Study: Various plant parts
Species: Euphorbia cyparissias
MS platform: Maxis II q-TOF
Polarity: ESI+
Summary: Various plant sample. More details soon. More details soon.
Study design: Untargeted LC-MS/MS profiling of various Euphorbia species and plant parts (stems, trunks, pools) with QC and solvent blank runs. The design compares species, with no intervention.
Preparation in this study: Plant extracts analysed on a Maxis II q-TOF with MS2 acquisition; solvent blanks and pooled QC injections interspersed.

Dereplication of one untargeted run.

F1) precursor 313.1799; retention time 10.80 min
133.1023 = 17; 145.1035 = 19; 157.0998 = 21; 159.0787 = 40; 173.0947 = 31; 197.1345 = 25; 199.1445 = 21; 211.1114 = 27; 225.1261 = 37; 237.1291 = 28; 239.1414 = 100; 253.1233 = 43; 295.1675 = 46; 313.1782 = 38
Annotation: Ion formula C20H25O3+; adduct and structure open. Estimated probability 1.00.
Annotated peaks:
- m/z 133.1023 C10H13+
- m/z 157.0998 C12H13+
- m/z 159.0787 C11H11O+
- m/z 173.0947 C12H13O+
- m/z 211.1114 C15H15O+
- m/z 225.1261 C16H17O+ (loss of C4H8O2)
- m/z 237.1291 C17H17O+ (loss of C3H8O2)
- m/z 239.1414 C17H19O+ (loss of C3H6O2)
- m/z 253.1233 C17H17O2+ (loss of C3H8O)
- m/z 295.1675 C20H23O2+ (loss of H2O)
- m/z 313.1782 C20H25O3+ (precursor)

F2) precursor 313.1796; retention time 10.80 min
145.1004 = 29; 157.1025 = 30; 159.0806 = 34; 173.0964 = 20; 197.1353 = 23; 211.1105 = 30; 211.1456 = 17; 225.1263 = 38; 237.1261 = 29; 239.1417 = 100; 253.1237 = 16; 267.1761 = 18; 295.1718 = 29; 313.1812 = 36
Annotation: Ion formula C20H25O3+; adduct and structure open. Estimated probability 0.98.
Annotated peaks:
- m/z 145.1004 C11H13+
- m/z 157.1025 C12H13+
- m/z 159.0806 C11H11O+
- m/z 173.0964 C12H13O+
- m/z 211.1105 C15H15O+
- m/z 211.1456 C16H19+
- m/z 225.1263 C16H17O+ (loss of C4H8O2)
- m/z 237.1261 C17H17O+ (loss of C3H8O2)
- m/z 239.1417 C17H19O+ (loss of C3H6O2)
- m/z 253.1237 C17H17O2+ (loss of C3H8O)
- m/z 267.1761 C19H23O+ (loss of CH2O2)
- m/z 295.1718 C20H23O2+ (loss of H2O)
- m/z 313.1812 C20H25O3+ (precursor)

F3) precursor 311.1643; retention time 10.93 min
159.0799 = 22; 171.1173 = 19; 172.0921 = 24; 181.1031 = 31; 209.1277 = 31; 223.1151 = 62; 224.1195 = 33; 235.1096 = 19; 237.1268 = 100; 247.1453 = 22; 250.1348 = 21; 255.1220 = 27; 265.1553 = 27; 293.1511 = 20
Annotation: Ion formula C20H23O3+; adduct and structure open. Estimated probability 0.93.
Annotated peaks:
- m/z 159.0799 C11H11O+
- m/z 171.1173 C13H15+
- m/z 235.1096 C17H15O+ (loss of C3H8O2)
- m/z 237.1268 C17H17O+ (loss of C3H6O2)
- m/z 247.1453 C19H19+ (loss of CH2O2 + H2O)
- m/z 265.1553 C19H21O+ (loss of CH2O2)
- m/z 293.1511 C20H21O2+ (loss of H2O)

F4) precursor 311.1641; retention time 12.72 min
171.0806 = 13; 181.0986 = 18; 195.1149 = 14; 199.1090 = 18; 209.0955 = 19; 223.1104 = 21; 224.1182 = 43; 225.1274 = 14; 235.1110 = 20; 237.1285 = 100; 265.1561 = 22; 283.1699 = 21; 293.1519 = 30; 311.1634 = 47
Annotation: Ion formula C20H23O3+; adduct and structure open. Estimated probability 1.00.
Annotated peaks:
- m/z 171.0806 C12H11O+
- m/z 195.1149 C15H15+
- m/z 199.1090 C14H15O+
- m/z 209.0955 C15H13O+
- m/z 223.1104 C16H15O+ (loss of C4H8O2)
- m/z 225.1274 C16H17O+ (loss of C4H6O2)
- m/z 235.1110 C17H15O+ (loss of C3H8O2)
- m/z 237.1285 C17H17O+ (loss of C3H6O2)
- m/z 265.1561 C19H21O+ (loss of CH2O2)
- m/z 283.1699 C19H23O2+ (loss of CO)
- m/z 293.1519 C20H21O2+ (loss of H2O)
- m/z 311.1634 C20H23O3+ (precursor)
Candidates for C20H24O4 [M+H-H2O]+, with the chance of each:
- Crocetin, CC(C=CC=C(C)C(=O)O)=CC=CC=C(C)C=CC=C(C)C(=O)O: 40%
- something else: 60%

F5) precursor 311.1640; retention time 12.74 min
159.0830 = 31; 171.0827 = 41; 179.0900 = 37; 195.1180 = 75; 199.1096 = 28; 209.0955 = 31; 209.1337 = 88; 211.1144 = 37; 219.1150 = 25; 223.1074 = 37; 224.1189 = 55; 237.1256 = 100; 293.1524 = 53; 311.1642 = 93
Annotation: Ion formula C20H23O3+; adduct and structure open. Estimated probability 0.94.
Annotated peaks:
- m/z 195.1180 C15H15+
- m/z 199.1096 C14H15O+
- m/z 209.0955 C15H13O+
- m/z 209.1337 C16H17+
- m/z 219.1150 C17H15+ (loss of C3H8O3)
- m/z 237.1256 C17H17O+ (loss of C3H6O2)
- m/z 293.1524 C20H21O2+ (loss of H2O)
- m/z 311.1642 C20H23O3+ (precursor)

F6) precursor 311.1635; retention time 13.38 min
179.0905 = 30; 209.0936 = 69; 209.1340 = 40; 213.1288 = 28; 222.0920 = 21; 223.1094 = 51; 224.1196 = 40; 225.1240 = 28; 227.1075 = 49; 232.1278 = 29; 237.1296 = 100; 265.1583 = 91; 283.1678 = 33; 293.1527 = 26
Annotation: Ion formula C20H23O3+; adduct and structure open. Estimated probability 0.91.
Annotated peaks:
- m/z 209.0936 C15H13O+
- m/z 209.1340 C16H17+
- m/z 213.1288 C15H17O+ (loss of C5H6O2)
- m/z 223.1094 C16H15O+ (loss of C4H8O2)
- m/z 227.1075 C15H15O2+ (loss of C5H8O)
- m/z 237.1296 C17H17O+ (loss of C3H6O2)
- m/z 265.1583 C19H21O+ (loss of CH2O2)
- m/z 283.1678 C19H23O2+ (loss of CO)
- m/z 293.1527 C20H21O2+ (loss of H2O)

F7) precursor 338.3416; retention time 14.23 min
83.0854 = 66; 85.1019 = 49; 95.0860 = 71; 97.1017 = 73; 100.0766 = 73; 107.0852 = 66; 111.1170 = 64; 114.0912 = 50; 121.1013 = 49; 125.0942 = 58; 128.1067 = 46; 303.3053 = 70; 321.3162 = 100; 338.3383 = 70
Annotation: [M+H]+ of C22H43NO. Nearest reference: FA 22:1 amide; the fit is partial.
Annotated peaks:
- m/z 83.0854 C6H11+
- m/z 85.1019 C6H13+
- m/z 95.0860 C7H11+
- m/z 97.1017 C7H13+
- m/z 100.0766 C5H10NO+
- m/z 107.0852 C8H11+
- m/z 111.1170 C8H15+
- m/z 114.0912 C6H12NO+
- m/z 121.1013 C9H13+
- m/z 125.0942 C8H13O+
- m/z 128.1067 C7H14NO+
- m/z 303.3053 C22H39+ (loss of H2O + NH3)
- m/z 321.3162 C22H41O+ (loss of NH3)
- m/z 338.3383 C22H44NO+ (precursor)

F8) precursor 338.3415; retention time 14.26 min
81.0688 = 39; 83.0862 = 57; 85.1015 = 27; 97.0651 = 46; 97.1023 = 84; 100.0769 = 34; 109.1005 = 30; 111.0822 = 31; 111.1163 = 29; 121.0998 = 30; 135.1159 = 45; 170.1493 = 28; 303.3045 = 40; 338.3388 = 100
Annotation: C22H43NO, [M+H]+: FA 22:1 amide or an isomer (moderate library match).
Annotated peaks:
- m/z 81.0688 C6H9+
- m/z 83.0862 C6H11+
- m/z 85.1015 C6H13+
- m/z 97.0651 C6H9O+
- m/z 97.1023 C7H13+
- m/z 100.0769 C5H10NO+
- m/z 109.1005 C8H13+
- m/z 111.1163 C8H15+
- m/z 121.0998 C9H13+
- m/z 135.1159 C10H15+
- m/z 303.3045 C22H39+ (loss of H2O + NH3)
- m/z 338.3388 C22H44NO+ (precursor)
